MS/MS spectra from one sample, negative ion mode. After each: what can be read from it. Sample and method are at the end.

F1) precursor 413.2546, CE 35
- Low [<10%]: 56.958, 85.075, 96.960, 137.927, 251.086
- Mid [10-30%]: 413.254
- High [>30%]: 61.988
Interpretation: No annotation. RT 9.3 min.

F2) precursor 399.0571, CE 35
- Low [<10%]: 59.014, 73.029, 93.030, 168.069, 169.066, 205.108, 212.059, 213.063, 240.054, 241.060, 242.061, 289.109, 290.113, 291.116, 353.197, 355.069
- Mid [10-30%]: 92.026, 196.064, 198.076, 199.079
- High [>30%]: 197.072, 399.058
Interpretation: Unknown. RT 9.3 min.

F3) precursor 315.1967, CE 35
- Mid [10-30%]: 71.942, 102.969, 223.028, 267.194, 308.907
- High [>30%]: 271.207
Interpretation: C20H27O3-; most likely C20H28O3 as [M-H]-. No structure assigned. RT 9.4 min.
Fragment ions: 271.207: C19H27O- (loss of CO2)
Possible structures for C20H28O3 [M-H]- (probability): 5,6-epoxyretinoate, CC(C=CC12OC1(C)CCCC2(C)C)=CC=CC(C)=CC(=O)O (0.40); hydroxyretinoate, CC(C=CC1=C(C)C(O)CCC1(C)C)=CC=CC(C)=CC(=O)O (0.13); something else (0.47)

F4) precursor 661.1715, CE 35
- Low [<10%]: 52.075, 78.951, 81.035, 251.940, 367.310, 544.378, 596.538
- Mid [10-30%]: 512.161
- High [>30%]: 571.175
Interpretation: No confident match or formula. RT 9.5 min.

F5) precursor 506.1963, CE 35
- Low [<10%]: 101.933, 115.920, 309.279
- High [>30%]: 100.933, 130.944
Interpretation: Not annotated. RT 9.6 min.

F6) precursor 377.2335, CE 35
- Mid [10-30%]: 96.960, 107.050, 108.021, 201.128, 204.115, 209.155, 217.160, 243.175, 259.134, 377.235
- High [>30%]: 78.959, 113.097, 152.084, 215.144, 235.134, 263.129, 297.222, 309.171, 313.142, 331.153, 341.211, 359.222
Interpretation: C22H33O5-; most likely C22H34O5 as [M-H]-. No structure assigned. Class: Fatty Acyls. RT 9.6 min.
Fragment ions: 377.235: C22H33O5- precursor; 359.222: C22H31O4- (loss of H2O); 341.211: C22H29O3- (loss of 2 H2O); 297.222: C21H29O- (loss of CH4O4); 263.129: C15H19O4- (loss of C7H14O); 259.134: C16H19O3- (loss of C6H14O2); 243.175: C17H23O- (loss of C5H10O4); 235.134: C14H19O3- (loss of C8H14O2); 217.160: C15H21O- (loss of C7H12O4); 215.144: C15H19O- (loss of C7H14O4); 209.155: C13H21O2- (loss of C9H12O3); 204.115: C13H16O2-•; 201.128: C14H17O- (loss of C8H16O4); 152.084: C9H12O2-•; 113.097: C7H13O-; 108.021: C6H4O2-•; 107.050: C7H7O-
Possible structures for C22H34O5 [M-H]- (probability): CCCCCC(O)C=CC1C(=O)CC(O)C1CC=CCC=CCCC(=O)O (in silico) (0.05); 8-iso-16-cyclohexyl-tetranor Prostaglandin E2, O=C(O)CCCC=CCC1C(=O)CC(O)C1C=CC(O)CC1CCCCC1 (0.03); CCCCCC(O)C=CC1C(CC#CCCCC(=O)O)C(=O)C(C)(C)C1O (0.03); CCCCCC(O)C=CC12CC3OC(CC3O1)C2CC=CCCCC(=O)O (0.03); something else (0.86)

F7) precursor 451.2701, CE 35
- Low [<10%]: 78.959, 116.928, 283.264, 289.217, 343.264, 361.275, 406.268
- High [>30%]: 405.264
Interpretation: The ion is C25H39O7-. Class: Steroids and steroid derivatives. RT 9.7 min.
Fragment ions: 405.264: C24H37O5- (loss of CH2O2)

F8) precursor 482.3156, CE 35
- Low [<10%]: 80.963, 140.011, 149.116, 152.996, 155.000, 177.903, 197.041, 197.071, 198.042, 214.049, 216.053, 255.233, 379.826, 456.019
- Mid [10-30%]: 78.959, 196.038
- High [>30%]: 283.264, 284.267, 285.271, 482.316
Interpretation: No confident match or formula. RT 10.0 min.

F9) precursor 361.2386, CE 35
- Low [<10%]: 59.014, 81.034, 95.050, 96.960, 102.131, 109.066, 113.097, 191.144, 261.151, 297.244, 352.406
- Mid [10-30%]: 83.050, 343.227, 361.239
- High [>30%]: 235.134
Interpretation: C22H33O4-; most likely C22H34O4 as [M-H]-. No structure assigned. RT 10.0 min.
Fragment ions: 361.239: C22H33O4- precursor; 343.227: C22H31O3- (loss of H2O); 235.134: C14H19O3- (loss of C8H14O); 191.144: C13H19O- (loss of C9H14O3); 113.097: C7H13O-; 109.066: C7H9O-; 95.050: C6H7O-; 83.050: C5H7O-; 81.034: C5H5O-; 59.014: C2H3O2-
Possible structures for C22H34O4 [M-H]- (probability): C=CC1CC(=O)C(CC=CCCCC(=O)O)C1C=CC(O)CCCCC (0.13); O=C(O)CCCC=CCC1C2CCC(O2)C1C=CC(O)C1CCCCC1 (0.04); something else (0.83)

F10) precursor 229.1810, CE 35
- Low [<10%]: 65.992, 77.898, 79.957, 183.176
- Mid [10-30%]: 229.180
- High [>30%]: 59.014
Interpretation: The ion is C13H25O3-. RT 10.3 min.
Fragment ions: 229.180: C13H25O3- precursor; 183.176: C12H23O- (loss of CH2O2); 59.014: C2H3O2- (loss of C11H22O)

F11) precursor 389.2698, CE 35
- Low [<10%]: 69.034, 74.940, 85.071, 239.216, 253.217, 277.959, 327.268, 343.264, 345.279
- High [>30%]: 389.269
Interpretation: The ion is C24H37O4-. RT 10.4 min.
Fragment ions: 389.269: C24H37O4- precursor; 345.279: C23H37O2- (loss of CO2); 343.264: C23H35O2- (loss of CH2O2); 327.268: C23H35O- (loss of CH2O3); 253.217: C16H29O2- (loss of C8H8O2); 69.034: C4H5O-

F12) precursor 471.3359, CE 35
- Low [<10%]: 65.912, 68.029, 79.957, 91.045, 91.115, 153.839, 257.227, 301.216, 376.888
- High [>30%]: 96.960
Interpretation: No annotation. RT 10.5 min.

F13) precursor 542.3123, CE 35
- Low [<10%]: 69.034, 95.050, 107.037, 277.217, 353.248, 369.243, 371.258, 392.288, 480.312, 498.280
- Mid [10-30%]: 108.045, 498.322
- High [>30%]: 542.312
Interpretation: C31H44NO7-; most likely C31H45NO7 as [M-H]-. No structure assigned. Class: Steroids and steroid derivatives. RT 10.7 min.
Fragment ions: 542.312: C31H44NO7- precursor; 498.322: C30H44NO5- (loss of CO2); 353.248: C24H33O2- (loss of C7H11NO5); 108.045: C6H6NO-
Possible structures for C31H45NO7 [M-H]- (probability): CC(CCC(=O)O)C1CCC2C3C(O)CC4CC(Nc5c(O)cccc5C(=O)O)CCC4(C)C3CC(O)C12C (0.26); CC(CCC(=O)Nc1ccc(O)c(C(=O)O)c1)C1CCC2C3C(O)CC4CC(O)CCC4(C)C3CC(O)C12C (in silico) (0.05); something else (0.69)

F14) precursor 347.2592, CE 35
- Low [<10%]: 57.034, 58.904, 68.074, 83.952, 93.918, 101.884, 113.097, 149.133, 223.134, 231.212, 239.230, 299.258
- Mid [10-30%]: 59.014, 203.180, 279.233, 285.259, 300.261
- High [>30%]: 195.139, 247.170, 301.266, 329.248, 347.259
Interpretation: Lipid FA 22:4;O (C22H36O3, [M-H]-); chains and positions are not fixed. RT 10.8 min.
Fragment ions: 347.259: C22H35O3- precursor; 329.248: C22H33O2- (loss of H2O); 285.259: C21H33- (loss of CH2O3); 279.233: C18H31O2- (loss of C4H4O); 247.170: C16H23O2- (loss of C6H12O); 231.212: C17H27- (loss of C5H8O3); 223.134: C13H19O3- (loss of C9H16); 203.180: C15H23- (loss of C7H12O3); 195.139: C12H19O2- (loss of C10H16O); 149.133: C11H17- (loss of C11H18O3); 113.097: C7H13O-; 59.014: C2H3O2-; 57.034: C3H5O-

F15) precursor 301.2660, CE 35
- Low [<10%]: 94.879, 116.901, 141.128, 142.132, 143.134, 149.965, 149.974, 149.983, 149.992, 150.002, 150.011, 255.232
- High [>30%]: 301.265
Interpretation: No annotation. RT 10.9 min.

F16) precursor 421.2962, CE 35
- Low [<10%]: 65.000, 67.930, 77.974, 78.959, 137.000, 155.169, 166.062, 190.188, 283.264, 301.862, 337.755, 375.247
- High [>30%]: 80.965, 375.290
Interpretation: The ion is C25H41O5-. RT 11.2 min.
Fragment ions: 375.290: C24H39O3- (loss of CH2O2); 283.264: C18H35O2- (loss of C7H6O3)

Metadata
Organism: Homo sapiens
Acquired on: Thermo Fusion Tribrid Orbitrap
Study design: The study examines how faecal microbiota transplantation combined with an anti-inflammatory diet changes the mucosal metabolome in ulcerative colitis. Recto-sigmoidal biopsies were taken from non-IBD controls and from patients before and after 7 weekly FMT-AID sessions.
Sample: material: colon biopsy; treatment: before FMT-AID; clinical group: ulcerative colitis; factor: Pre-FMT; sample source: Biopsy
Title: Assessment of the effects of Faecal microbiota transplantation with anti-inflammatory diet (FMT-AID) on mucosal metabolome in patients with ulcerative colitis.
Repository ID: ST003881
